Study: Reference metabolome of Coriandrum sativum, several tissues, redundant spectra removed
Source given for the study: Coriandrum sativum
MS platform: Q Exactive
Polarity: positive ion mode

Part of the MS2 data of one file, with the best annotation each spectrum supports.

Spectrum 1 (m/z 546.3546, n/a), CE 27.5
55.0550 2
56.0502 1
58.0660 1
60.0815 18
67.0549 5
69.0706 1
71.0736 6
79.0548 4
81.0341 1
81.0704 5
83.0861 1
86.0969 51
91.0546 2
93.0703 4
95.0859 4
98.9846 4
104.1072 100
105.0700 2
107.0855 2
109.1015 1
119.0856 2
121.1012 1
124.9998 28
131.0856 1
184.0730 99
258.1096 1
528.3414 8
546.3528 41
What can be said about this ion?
lysophosphatidylcholine; LPC 20:3; C28H52NO7P; [M+H]+.

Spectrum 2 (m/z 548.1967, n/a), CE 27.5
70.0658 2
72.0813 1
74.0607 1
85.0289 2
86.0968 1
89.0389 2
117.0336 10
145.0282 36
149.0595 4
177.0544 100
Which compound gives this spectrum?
Assigned ions: 177.0544 C10H9O3+, 145.0282 C9H5O2+, 117.0336 C8H5O+. C23H34NO14+; most likely C23H30O14 as [M+NH4]+. No structure assigned.

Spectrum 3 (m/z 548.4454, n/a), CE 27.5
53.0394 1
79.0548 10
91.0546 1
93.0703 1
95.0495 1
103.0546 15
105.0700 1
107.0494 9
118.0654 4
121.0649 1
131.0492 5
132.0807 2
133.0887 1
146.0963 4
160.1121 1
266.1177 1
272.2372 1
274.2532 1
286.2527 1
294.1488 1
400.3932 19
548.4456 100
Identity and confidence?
Peaks explained: 400.3932 C28H50N+, 103.0546 C8H7+, 79.0548 C6H7+. Tentative composition C37H58NO2+.
